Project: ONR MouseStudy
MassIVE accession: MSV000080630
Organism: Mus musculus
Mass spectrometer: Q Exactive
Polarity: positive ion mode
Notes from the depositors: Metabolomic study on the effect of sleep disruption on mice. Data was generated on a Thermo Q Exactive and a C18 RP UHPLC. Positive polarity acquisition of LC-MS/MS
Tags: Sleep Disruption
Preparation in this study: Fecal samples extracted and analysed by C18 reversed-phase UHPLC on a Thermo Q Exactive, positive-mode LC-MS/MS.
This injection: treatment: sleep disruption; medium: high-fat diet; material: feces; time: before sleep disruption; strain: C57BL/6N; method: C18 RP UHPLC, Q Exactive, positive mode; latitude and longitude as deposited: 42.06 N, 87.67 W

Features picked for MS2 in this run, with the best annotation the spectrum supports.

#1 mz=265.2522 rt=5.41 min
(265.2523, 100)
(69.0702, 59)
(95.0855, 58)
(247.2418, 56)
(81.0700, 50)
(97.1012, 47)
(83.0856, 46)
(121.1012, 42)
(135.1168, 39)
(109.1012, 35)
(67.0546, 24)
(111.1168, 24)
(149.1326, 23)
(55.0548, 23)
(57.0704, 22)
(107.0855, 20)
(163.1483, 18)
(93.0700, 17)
Composition C18H33O+; not identified further. Likely class: Fatty Acyls.
Annotated peaks: 265.2523 = C18H33O+ (precursor); 247.2418 = C18H31+ loss of H2O; 163.1483 = C12H19+; 149.1326 = C11H17+; 135.1168 = C10H15+; 121.1012 = C9H13+; 111.1168 = C8H15+; 109.1012 = C8H13+; 107.0855 = C8H11+; 97.1012 = C7H13+; 95.0855 = C7H11+; 93.0700 = C7H9+; 83.0856 = C6H11+; 81.0700 = C6H9+; 69.0702 = C5H9+; 67.0546 = C5H7+; 57.0704 = C4H9+; 55.0548 = C4H7+

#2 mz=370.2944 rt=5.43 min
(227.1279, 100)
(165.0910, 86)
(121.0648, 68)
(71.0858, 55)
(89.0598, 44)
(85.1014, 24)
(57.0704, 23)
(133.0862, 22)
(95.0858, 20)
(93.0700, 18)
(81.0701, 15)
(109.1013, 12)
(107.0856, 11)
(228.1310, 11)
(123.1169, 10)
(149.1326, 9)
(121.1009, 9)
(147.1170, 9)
C21H40NO4+; most likely C21H36O4 as [M+NH4]+. No structure assigned. Likely class: Phenol ethers.
Annotated peaks: 227.1279 = C12H19O4+; 165.0910 = C10H13O2+; 149.1326 = C11H17+; 147.1170 = C11H15+; 123.1169 = C9H15+; 121.1009 = C9H13+; 121.0648 = C8H9O+; 109.1013 = C8H13+; 107.0856 = C8H11+; 95.0858 = C7H11+; 93.0700 = C7H9+; 85.1014 = C6H13+; 81.0701 = C6H9+; 71.0858 = C5H11+; 57.0704 = C4H9+
Candidates for C21H36O4 [M+NH4]+, with the chance of each: CCCCCCC(C)(C)c1ccc(OCCOCCOCCO)cc1, p=0.30; none of these, p=0.70

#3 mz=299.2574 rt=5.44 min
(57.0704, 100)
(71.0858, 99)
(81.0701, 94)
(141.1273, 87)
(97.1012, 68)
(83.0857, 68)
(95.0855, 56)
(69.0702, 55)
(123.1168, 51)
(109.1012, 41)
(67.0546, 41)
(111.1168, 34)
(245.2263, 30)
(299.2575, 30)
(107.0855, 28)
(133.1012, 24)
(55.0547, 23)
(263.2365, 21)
Composition C18H35O3+; not identified further. Likely class: Fatty Acyls.
Annotated peaks: 299.2575 = C18H35O3+ (precursor); 263.2365 = C18H31O+ loss of 2 H2O; 245.2263 = C18H29+ loss of 3 H2O; 141.1273 = C9H17O+; 133.1012 = C10H13+; 123.1168 = C9H15+; 111.1168 = C8H15+; 109.1012 = C8H13+; 107.0855 = C8H11+; 97.1012 = C7H13+; 95.0855 = C7H11+; 83.0857 = C6H11+; 81.0701 = C6H9+; 71.0858 = C5H11+; 69.0702 = C5H9+; 67.0546 = C5H7+; 57.0704 = C4H9+; 55.0547 = C4H7+

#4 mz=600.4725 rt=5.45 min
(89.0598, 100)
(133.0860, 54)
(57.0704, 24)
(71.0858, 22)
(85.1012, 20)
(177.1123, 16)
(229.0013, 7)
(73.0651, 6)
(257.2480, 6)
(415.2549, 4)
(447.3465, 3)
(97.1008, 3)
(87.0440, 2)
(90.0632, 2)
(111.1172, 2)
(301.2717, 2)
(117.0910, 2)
[M+NH4]+ of C30H62O10: Polidocanol, CCCCCCCCCCCCOCCOCCOCCOCCOCCOCCOCCOCCOCCO, or an isomer much like it. Likely class: Organooxygen compounds.
Annotated peaks: 257.2480 = C16H33O2+; 177.1123 = C8H17O4+; 133.0860 = C6H13O3+; 89.0598 = C4H9O2+; 85.1012 = C6H13+; 73.0651 = C4H9O+; 71.0858 = C5H11+; 57.0704 = C4H9+
Candidates for C30H62O10 [M+NH4]+, with the chance of each: Polidocanol, CCCCCCCCCCCCOCCOCCOCCOCCOCCOCCOCCOCCOCCO, p=0.94; none of these, p=0.06

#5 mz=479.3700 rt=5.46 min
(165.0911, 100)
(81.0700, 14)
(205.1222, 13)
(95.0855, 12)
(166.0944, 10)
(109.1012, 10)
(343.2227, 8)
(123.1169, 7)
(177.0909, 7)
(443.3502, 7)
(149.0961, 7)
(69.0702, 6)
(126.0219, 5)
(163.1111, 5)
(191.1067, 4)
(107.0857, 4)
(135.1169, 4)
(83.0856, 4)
C29H51O5+; most likely C29H50O5 as [M+H]+. No structure assigned. Likely class: Prenol lipids.
Annotated peaks: 443.3502 = C29H47O3+ loss of 2 H2O; 205.1222 = C13H17O2+; 191.1067 = C12H15O2+; 177.0909 = C11H13O2+; 165.0911 = C10H13O2+; 163.1111 = C11H15O+; 149.0961 = C10H13O+; 135.1169 = C10H15+; 123.1169 = C9H15+; 109.1012 = C8H13+; 107.0857 = C8H11+; 95.0855 = C7H11+; 81.0700 = C6H9+; 69.0702 = C5H9+
Candidates for C29H50O5 [M+H]+, with the chance of each: Cc1c(C)c2c(c(C)c1O)CCC(C)(CCCC(C)CCCC(C)(O)CCC(O)C(C)(C)O)O2, p=0.30; Cc1c(C)c2c(c(C)c1O)CCC(C)(CCCC(CO)CCCC(CO)CCCC(C)CO)O2, p=0.12; CCC(O)C(O)CCC(C)(O)CCCC(C)CCCC1(C)CCc2c(C)c(O)c(C)c(C)c2O1, p=0.06; none of these, p=0.52

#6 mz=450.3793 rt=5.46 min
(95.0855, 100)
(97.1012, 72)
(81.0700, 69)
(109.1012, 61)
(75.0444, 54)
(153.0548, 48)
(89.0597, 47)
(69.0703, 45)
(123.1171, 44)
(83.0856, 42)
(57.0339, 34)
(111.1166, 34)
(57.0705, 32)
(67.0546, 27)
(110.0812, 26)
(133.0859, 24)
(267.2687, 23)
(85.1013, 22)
C24H52NO6+; most likely C24H48O6 as [M+NH4]+. No structure assigned.
Annotated peaks: 153.0548 = C8H9O3+; 123.1171 = C9H15+; 111.1166 = C8H15+; 109.1012 = C8H13+; 97.1012 = C7H13+; 95.0855 = C7H11+; 85.1013 = C6H13+; 83.0856 = C6H11+; 81.0700 = C6H9+; 75.0444 = C3H7O2+; 69.0703 = C5H9+; 67.0546 = C5H7+; 57.0705 = C4H9+; 57.0339 = C3H5O+

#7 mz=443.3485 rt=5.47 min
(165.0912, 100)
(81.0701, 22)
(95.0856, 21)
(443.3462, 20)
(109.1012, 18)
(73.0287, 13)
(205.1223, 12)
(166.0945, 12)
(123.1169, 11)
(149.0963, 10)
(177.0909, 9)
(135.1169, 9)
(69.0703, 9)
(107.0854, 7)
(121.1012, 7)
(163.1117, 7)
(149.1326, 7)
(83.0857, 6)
Composition C29H47O3+; not identified further.
Annotated peaks: 205.1223 = C13H17O2+; 177.0909 = C11H13O2+; 165.0912 = C10H13O2+; 163.1117 = C11H15O+; 149.1326 = C11H17+; 149.0963 = C10H13O+; 135.1169 = C10H15+; 123.1169 = C9H15+; 121.1012 = C9H13+; 109.1012 = C8H13+; 107.0854 = C8H11+; 95.0856 = C7H11+; 83.0857 = C6H11+; 81.0701 = C6H9+; 73.0287 = C3H5O2+; 69.0703 = C5H9+

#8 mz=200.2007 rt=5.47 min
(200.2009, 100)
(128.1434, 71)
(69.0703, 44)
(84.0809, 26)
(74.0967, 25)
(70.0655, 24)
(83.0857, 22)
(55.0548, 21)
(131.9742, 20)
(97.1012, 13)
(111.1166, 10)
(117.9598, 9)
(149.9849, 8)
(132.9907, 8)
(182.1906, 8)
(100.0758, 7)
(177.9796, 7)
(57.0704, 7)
C12H26NO+; most likely C12H25NO as [M+H]+. No structure assigned.
Annotated peaks: 200.2009 = C12H26NO+ (precursor); 182.1906 = C12H24N+ loss of H2O; 128.1434 = C8H18N+ loss of C4H8O; 111.1166 = C8H15+ loss of C4H11NO; 100.0758 = C5H10NO+; 97.1012 = C7H13+; 84.0809 = C5H10N+; 83.0857 = C6H11+; 74.0967 = C4H12N+; 70.0655 = C4H8N+; 69.0703 = C5H9+; 57.0704 = C4H9+; 55.0548 = C4H7+

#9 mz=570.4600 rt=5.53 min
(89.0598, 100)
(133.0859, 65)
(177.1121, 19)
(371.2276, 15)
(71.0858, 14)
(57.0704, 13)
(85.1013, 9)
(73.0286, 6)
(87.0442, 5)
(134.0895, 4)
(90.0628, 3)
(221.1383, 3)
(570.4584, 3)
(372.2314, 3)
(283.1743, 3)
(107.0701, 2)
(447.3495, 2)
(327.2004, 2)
Level 3: related to the [M+NH4]+ ion of Polidocanol, CCCCCCCCCCCCOCCOCCOCCOCCOCCOCCOCCOCCOCCO, with -CH2O (-30.0106 Da). So [M+NH4]+ of C29H60O9. The formula is firmer than the structure.
Annotated peaks: 570.4584 = C29H64NO9+ (precursor); 327.2004 = C14H31O8+; 283.1743 = C12H27O7+; 221.1383 = C10H21O5+; 177.1121 = C8H17O4+; 133.0859 = C6H13O3+; 107.0701 = C4H11O3+; 89.0598 = C4H9O2+; 87.0442 = C4H7O2+; 85.1013 = C6H13+; 71.0858 = C5H11+; 57.0704 = C4H9+

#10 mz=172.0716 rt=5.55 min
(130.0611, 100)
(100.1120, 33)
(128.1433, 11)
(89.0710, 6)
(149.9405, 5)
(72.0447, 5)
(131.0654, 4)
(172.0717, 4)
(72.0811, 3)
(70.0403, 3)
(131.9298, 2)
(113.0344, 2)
C6H10N3O3+; most likely C6H9N3O3 as [M+H]+. No structure assigned.
Annotated peaks: 172.0717 = C6H10N3O3+ (precursor); 130.0611 = C4H8N3O2+ loss of C2H2O; 89.0710 = C3H9N2O+ loss of C3HNO2; 72.0447 = C3H6NO+
Candidates for C6H9N3O3 [M+H]+, with the chance of each: 1-[2-(nitromethylidene)imidazolidin-1-yl]ethanone, CC(=O)N1CCNC1=C[N+](=O)[O-], p=0.11; none of these, p=0.89

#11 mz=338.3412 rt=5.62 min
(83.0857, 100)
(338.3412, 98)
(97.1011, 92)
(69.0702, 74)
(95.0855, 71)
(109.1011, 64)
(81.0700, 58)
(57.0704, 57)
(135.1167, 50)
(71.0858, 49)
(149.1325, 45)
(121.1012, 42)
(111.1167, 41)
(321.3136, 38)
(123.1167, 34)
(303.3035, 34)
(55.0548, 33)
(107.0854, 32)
Composition C22H44NO+; not identified further. Likely class: Fatty Acyls.
Annotated peaks: 338.3412 = C22H44NO+ (precursor); 321.3136 = C22H41O+ loss of NH3; 303.3035 = C22H39+ loss of H2O + NH3; 149.1325 = C11H17+; 135.1167 = C10H15+; 123.1167 = C9H15+; 121.1012 = C9H13+; 111.1167 = C8H15+; 109.1011 = C8H13+; 107.0854 = C8H11+; 97.1011 = C7H13+; 95.0855 = C7H11+; 83.0857 = C6H11+; 81.0700 = C6H9+; 71.0858 = C5H11+; 69.0702 = C5H9+; 57.0704 = C4H9+; 55.0548 = C4H7+

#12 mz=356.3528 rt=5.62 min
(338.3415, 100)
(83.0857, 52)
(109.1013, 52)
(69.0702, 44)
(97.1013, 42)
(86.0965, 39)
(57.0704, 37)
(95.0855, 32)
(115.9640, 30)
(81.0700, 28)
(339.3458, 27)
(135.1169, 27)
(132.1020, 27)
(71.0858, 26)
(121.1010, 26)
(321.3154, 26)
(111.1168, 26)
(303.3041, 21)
C22H46NO2+; most likely C22H45NO2 as [M+H]+. No structure assigned.
Annotated peaks: 338.3415 = C22H44NO+ loss of H2O; 321.3154 = C22H41O+ loss of H2O + NH3; 303.3041 = C22H39+ loss of 2 H2O + NH3; 135.1169 = C10H15+; 132.1020 = C6H14NO2+; 121.1010 = C9H13+; 111.1168 = C8H15+; 109.1013 = C8H13+; 97.1013 = C7H13+; 95.0855 = C7H11+; 86.0965 = C5H12N+; 83.0857 = C6H11+; 81.0700 = C6H9+; 71.0858 = C5H11+; 69.0702 = C5H9+; 57.0704 = C4H9+
Candidates for C22H45NO2 [M+H]+, with the chance of each: NC(=O)CCCCCCCCCCCCCCCCCCCCCO (in silico), p=0.08; CCCCCCCCCCCCCC(O)CCCCCCCC(N)=O (in silico), p=0.03; none of these, p=0.89

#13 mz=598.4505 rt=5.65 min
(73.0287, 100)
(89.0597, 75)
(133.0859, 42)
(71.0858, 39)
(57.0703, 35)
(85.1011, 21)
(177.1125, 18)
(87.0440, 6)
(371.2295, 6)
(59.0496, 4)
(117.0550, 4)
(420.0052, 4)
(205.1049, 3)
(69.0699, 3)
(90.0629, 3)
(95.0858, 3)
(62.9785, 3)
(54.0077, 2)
C30H64NO10+; most likely C30H60O10 as [M+NH4]+. No structure assigned. Likely class: Carboxylic acids and derivatives.
Annotated peaks: 371.2295 = C16H35O9+; 177.1125 = C8H17O4+; 133.0859 = C6H13O3+; 89.0597 = C4H9O2+; 87.0440 = C4H7O2+; 85.1011 = C6H13+; 73.0287 = C3H5O2+; 71.0858 = C5H11+; 57.0703 = C4H9+
Candidates for C30H60O10 [M+NH4]+, with the chance of each: CCCCCCCCCCCCCOCCOCCOCCOCCOCCOCCOCCOCCOC=O (in silico), p=0.18; CCCCCCCCCCCCCOCCOCCOCCOCCOCCOCCOCCOCCC(=O)O, p=0.04; none of these, p=0.78

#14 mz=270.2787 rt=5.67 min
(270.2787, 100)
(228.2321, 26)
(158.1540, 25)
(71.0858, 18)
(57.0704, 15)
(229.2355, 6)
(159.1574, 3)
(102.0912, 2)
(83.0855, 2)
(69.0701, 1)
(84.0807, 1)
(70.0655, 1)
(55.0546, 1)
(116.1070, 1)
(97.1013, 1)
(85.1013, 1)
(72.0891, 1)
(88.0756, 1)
C17H36NO+; most likely C17H35NO as [M+H]+. No structure assigned.
Annotated peaks: 270.2787 = C17H36NO+ (precursor); 228.2321 = C14H30NO+ loss of C3H6; 158.1540 = C9H20NO+; 116.1070 = C6H14NO+; 102.0912 = C5H12NO+; 84.0807 = C5H10N+; 83.0855 = C6H11+; 71.0858 = C5H11+; 70.0655 = C4H8N+; 69.0701 = C5H9+; 57.0704 = C4H9+; 55.0546 = C4H7+

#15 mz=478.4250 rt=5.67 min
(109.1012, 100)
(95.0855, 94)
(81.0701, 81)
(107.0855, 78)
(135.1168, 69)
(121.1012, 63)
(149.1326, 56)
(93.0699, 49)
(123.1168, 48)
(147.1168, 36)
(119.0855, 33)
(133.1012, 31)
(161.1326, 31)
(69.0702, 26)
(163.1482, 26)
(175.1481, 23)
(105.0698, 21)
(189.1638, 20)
C30H56NO3+; most likely C30H52O3 as [M+NH4]+. No structure assigned.
Annotated peaks: 189.1638 = C14H21+; 175.1481 = C13H19+; 163.1482 = C12H19+; 161.1326 = C12H17+; 149.1326 = C11H17+; 147.1168 = C11H15+; 135.1168 = C10H15+; 133.1012 = C10H13+; 123.1168 = C9H15+; 121.1012 = C9H13+; 119.0855 = C9H11+; 109.1012 = C8H13+; 107.0855 = C8H11+; 105.0698 = C8H9+; 95.0855 = C7H11+; 93.0699 = C7H9+; 81.0701 = C6H9+; 69.0702 = C5H9+
Candidates for C30H52O3 [M+NH4]+, with the chance of each: Protopanaxadiol, CC(C)=CCCC(C)(O)C1CCC2(C)C1C(O)CC1C3(C)CCC(O)C(C)(C)C3CCC12C, p=0.17; Cycloartane-3,24,25-triol, CC(CCC(O)C(C)(C)O)C1CCC2(C)C3CCC4C(C)(C)C(O)CCC45CC35CCC12C, p=0.06; CC(=CCCC=C(C)CCC1C2(C)CCC(O2)C1(C)C)CCC=C(C)CCC(O)C(C)(C)O, p=0.04; Panaxadiol, CC1(C)CCCC(C)(C2CCC3(C)C2C(O)CC2C4(C)CCC(O)C(C)(C)C4CCC23C)O1, p=0.04; none of these, p=0.69

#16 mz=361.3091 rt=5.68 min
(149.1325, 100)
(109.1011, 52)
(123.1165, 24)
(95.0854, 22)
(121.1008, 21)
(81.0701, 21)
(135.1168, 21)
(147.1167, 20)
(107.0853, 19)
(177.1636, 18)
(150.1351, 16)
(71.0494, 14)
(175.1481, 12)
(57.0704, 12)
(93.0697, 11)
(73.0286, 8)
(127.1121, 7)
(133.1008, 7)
Composition C24H41O2+; not identified further.
Annotated peaks: 177.1636 = C13H21+; 175.1481 = C13H19+; 149.1325 = C11H17+; 147.1167 = C11H15+; 135.1168 = C10H15+; 133.1008 = C10H13+; 127.1121 = C8H15O+; 123.1165 = C9H15+; 121.1008 = C9H13+; 109.1011 = C8H13+; 107.0853 = C8H11+; 95.0854 = C7H11+; 93.0697 = C7H9+; 81.0701 = C6H9+; 73.0286 = C3H5O2+; 71.0494 = C4H7O+; 57.0704 = C4H9+

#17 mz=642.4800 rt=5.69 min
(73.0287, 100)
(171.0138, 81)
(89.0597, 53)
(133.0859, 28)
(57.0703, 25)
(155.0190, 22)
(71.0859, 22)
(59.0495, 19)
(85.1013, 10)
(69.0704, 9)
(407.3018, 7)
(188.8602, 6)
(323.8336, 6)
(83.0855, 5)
C32H68NO11+; most likely C32H64O11 as [M+NH4]+. No structure assigned.
Annotated peaks: 407.3018 = C21H43O7+; 171.0138 = C3H7O8+; 155.0190 = C3H7O7+; 133.0859 = C6H13O3+; 89.0597 = C4H9O2+; 85.1013 = C6H13+; 83.0855 = C6H11+; 73.0287 = C3H5O2+; 71.0859 = C5H11+; 69.0704 = C5H9+; 59.0495 = C3H7O+; 57.0703 = C4H9+
Candidates for C32H64O11 [M+NH4]+, with the chance of each: CCCCCCCCCCCCCOCCOCCOCCOCCOCCOCCOCCOCCOCCOC=O (in silico), p=0.05; CCCCCCCCCCCCCC(=O)OCCOCCOCCOCCOCCOCCOCCOCCOCCO, p=0.04; CCCCCCCCCCCCOCCOCCOCCOCCOCCOCCOCCOCCOCCOC(C)=O, p=0.04; none of these, p=0.87

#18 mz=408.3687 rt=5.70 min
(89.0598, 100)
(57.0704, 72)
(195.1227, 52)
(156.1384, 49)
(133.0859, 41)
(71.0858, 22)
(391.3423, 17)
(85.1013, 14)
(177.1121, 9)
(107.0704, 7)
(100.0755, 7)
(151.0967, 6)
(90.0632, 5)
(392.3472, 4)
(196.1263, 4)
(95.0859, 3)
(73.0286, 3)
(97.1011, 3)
Composition C22H50NO5+; not identified further. Likely class: Organooxygen compounds.
Annotated peaks: 391.3423 = C22H47O5+ loss of NH3; 195.1227 = C8H19O5+; 156.1384 = C9H18NO+; 151.0967 = C6H15O4+; 107.0704 = C4H11O3+; 85.1013 = C6H13+; 71.0858 = C5H11+; 57.0704 = C4H9+

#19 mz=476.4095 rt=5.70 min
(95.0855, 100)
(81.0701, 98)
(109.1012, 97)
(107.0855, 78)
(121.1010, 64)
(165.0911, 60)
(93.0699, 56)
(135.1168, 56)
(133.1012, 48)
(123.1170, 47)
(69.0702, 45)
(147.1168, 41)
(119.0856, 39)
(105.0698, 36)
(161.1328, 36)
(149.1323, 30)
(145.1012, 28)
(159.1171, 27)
C30H54NO3+; most likely C30H50O3 as [M+NH4]+. No structure assigned. Likely class: Prenol lipids.
Annotated peaks: 165.0911 = C10H13O2+; 161.1328 = C12H17+; 159.1171 = C12H15+; 149.1323 = C11H17+; 147.1168 = C11H15+; 145.1012 = C11H13+; 135.1168 = C10H15+; 133.1012 = C10H13+; 123.1170 = C9H15+; 121.1010 = C9H13+; 119.0856 = C9H11+; 109.1012 = C8H13+; 107.0855 = C8H11+; 105.0698 = C8H9+; 95.0855 = C7H11+; 93.0699 = C7H9+; 81.0701 = C6H9+; 69.0702 = C5H9+

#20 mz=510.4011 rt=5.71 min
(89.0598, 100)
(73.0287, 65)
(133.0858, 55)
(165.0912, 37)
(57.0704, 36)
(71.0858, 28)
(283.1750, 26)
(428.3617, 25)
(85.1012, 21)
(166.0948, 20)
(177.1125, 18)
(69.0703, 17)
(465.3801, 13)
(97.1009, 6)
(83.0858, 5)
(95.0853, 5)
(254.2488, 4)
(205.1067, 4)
C26H56NO8+; most likely C26H52O8 as [M+NH4]+. No structure assigned. Likely class: Carboxylic acids and derivatives.
Annotated peaks: 465.3801 = C25H53O7+ loss of CH3NO; 283.1750 = C12H27O7+; 254.2488 = C16H32NO+; 177.1125 = C8H17O4+; 165.0912 = C10H13O2+; 133.0858 = C6H13O3+; 97.1009 = C7H13+; 95.0853 = C7H11+; 89.0598 = C4H9O2+; 85.1012 = C6H13+; 83.0858 = C6H11+; 73.0287 = C3H5O2+; 71.0858 = C5H11+; 69.0703 = C5H9+; 57.0704 = C4H9+
Candidates for C26H52O8 [M+NH4]+, with the chance of each: CCCCCCCCCCCCCOCCOCCOCCOCCOCCOCCOC=O (in silico), p=0.05; CCCCCCCCCCCCCC(=O)OCCOCCOCCOCCOCCOCCO, p=0.05; none of these, p=0.90

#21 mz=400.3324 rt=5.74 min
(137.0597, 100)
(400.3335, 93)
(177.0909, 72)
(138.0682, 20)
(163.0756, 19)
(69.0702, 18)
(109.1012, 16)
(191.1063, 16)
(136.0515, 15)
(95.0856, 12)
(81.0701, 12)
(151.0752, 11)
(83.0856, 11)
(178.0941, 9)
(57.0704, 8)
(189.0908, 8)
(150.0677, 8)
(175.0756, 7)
The ion is best explained as C27H44O2+.
Annotated peaks: 400.3335 = C27H44O2+ (precursor); 191.1063 = C12H15O2+; 189.0908 = C12H13O2+; 177.0909 = C11H13O2+; 175.0756 = C11H11O2+; 163.0756 = C10H11O2+; 151.0752 = C9H11O2+; 138.0682 = C8H10O2+•; 137.0597 = C8H9O2+; 136.0515 = C8H8O2+•; 109.1012 = C8H13+; 95.0856 = C7H11+; 83.0856 = C6H11+; 81.0701 = C6H9+; 69.0702 = C5H9+; 57.0704 = C4H9+

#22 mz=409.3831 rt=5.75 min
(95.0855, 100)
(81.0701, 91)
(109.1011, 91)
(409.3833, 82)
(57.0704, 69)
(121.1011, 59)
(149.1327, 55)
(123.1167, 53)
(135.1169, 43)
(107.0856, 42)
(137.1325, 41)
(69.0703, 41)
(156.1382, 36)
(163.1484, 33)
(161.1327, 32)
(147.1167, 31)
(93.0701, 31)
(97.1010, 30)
Composition C30H49+; not identified further.
Annotated peaks: 409.3833 = C30H49+ (precursor); 163.1484 = C12H19+; 161.1327 = C12H17+; 149.1327 = C11H17+; 147.1167 = C11H15+; 137.1325 = C10H17+; 135.1169 = C10H15+; 123.1167 = C9H15+; 121.1011 = C9H13+; 109.1011 = C8H13+; 107.0856 = C8H11+; 97.1010 = C7H13+; 95.0855 = C7H11+; 93.0701 = C7H9+; 81.0701 = C6H9+; 69.0703 = C5H9+; 57.0704 = C4H9+

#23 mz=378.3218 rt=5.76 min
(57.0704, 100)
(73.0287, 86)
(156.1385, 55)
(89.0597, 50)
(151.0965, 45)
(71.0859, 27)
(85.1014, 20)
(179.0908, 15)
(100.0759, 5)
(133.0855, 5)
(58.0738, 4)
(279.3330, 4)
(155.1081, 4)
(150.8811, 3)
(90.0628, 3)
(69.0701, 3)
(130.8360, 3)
Composition C20H44NO5+; not identified further.
Annotated peaks: 179.0908 = C7H15O5+; 156.1385 = C9H18NO+; 151.0965 = C6H15O4+; 85.1014 = C6H13+; 73.0287 = C3H5O2+; 71.0859 = C5H11+; 57.0704 = C4H9+

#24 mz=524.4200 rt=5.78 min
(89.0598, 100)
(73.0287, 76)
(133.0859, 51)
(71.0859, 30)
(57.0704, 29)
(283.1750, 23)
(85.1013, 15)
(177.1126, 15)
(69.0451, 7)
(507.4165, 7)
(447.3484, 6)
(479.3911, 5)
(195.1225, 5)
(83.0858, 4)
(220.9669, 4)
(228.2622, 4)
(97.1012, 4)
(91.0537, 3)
C27H58NO8+; most likely C27H54O8 as [M+NH4]+. No structure assigned. Likely class: Carboxylic acids and derivatives.
Annotated peaks: 283.1750 = C12H27O7+; 195.1225 = C8H19O5+; 85.1013 = C6H13+; 83.0858 = C6H11+; 73.0287 = C3H5O2+; 71.0859 = C5H11+; 57.0704 = C4H9+
Candidates for C27H54O8 [M+NH4]+, with the chance of each: CCCCCCCCCCCCCCOCCOCCOCCOCCOCCOCCOC=O (in silico), p=0.14; none of these, p=0.86

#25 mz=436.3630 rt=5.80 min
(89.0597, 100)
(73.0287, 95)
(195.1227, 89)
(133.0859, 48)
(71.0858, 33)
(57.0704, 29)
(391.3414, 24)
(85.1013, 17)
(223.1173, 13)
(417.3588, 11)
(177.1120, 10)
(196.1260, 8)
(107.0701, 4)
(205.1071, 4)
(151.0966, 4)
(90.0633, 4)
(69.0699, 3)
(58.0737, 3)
C23H50NO6+; most likely C23H46O6 as [M+NH4]+. No structure assigned.
Annotated peaks: 391.3414 = C22H47O5+ loss of CH3NO; 223.1173 = C9H19O6+; 205.1071 = C9H17O5+; 195.1227 = C8H19O5+; 107.0701 = C4H11O3+; 85.1013 = C6H13+; 73.0287 = C3H5O2+; 71.0858 = C5H11+; 57.0704 = C4H9+
Candidates for C23H46O6 [M+NH4]+, with the chance of each: CCCCCCCCCCCCCCOCCOCCOCCOCCOC=O (in silico), p=0.21; none of these, p=0.79

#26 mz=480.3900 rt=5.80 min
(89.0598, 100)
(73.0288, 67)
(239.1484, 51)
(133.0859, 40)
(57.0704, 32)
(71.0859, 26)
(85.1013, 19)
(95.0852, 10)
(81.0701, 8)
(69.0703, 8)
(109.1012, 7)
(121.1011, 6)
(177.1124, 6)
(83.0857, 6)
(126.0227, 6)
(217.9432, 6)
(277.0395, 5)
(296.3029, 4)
C25H54NO7+; most likely C25H50O7 as [M+NH4]+. No structure assigned. Likely class: Carboxylic acids and derivatives.
Annotated peaks: 239.1484 = C10H23O6+; 121.1011 = C9H13+; 109.1012 = C8H13+; 95.0852 = C7H11+; 85.1013 = C6H13+; 83.0857 = C6H11+; 81.0701 = C6H9+; 73.0288 = C3H5O2+; 71.0859 = C5H11+; 69.0703 = C5H9+; 57.0704 = C4H9+
Candidates for C25H50O7 [M+NH4]+, with the chance of each: CCCCCCCCCCCCCCOCCOCCOCCOCCOCCOC=O (in silico), p=0.11; CCCCCCCCCCCCCOCCOCCOCCOCCOCCOC(C)=O, p=0.05; none of these, p=0.84

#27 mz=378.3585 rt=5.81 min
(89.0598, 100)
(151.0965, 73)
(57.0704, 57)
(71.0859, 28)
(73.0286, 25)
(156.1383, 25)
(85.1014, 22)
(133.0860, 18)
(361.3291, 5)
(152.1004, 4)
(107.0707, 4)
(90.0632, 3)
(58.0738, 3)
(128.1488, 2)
Composition C21H48NO4+; not identified further. Likely class: Organooxygen compounds.
Annotated peaks: 361.3291 = C21H45O4+ loss of NH3; 156.1383 = C9H18NO+; 151.0965 = C6H15O4+; 85.1014 = C6H13+; 73.0286 = C3H5O2+; 71.0859 = C5H11+; 57.0704 = C4H9+

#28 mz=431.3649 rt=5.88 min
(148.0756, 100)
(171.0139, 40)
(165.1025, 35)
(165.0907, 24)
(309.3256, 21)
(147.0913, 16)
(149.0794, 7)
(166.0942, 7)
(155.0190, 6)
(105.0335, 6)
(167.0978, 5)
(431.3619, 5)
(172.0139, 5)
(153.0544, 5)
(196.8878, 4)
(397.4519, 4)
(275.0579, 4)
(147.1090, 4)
C27H47N2O2+; most likely C27H46N2O2 as [M+H]+. No structure assigned. Likely class: Benzene and substituted derivatives.
Annotated peaks: 431.3619 = C27H47N2O2+ (precursor); 309.3256 = C20H41N2+; 165.1025 = C9H13N2O+; 165.0907 = C10H13O2+; 148.0756 = C9H10NO+; 147.0913 = C9H11N2+; 105.0335 = C7H5O+

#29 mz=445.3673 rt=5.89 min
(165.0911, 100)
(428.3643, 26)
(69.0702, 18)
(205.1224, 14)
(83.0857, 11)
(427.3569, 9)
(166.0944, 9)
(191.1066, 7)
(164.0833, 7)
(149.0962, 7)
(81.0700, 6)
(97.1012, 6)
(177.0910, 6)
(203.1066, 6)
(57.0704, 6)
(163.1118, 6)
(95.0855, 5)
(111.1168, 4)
Composition C29H49O3+; not identified further.
Annotated peaks: 428.3643 = C29H48O2+•; 427.3569 = C29H47O2+ loss of H2O; 205.1224 = C13H17O2+; 203.1066 = C13H15O2+; 191.1066 = C12H15O2+; 177.0910 = C11H13O2+; 165.0911 = C10H13O2+; 163.1118 = C11H15O+; 149.0962 = C10H13O+; 111.1168 = C8H15+; 97.1012 = C7H13+; 95.0855 = C7H11+; 83.0857 = C6H11+; 81.0700 = C6H9+; 69.0702 = C5H9+; 57.0704 = C4H9+
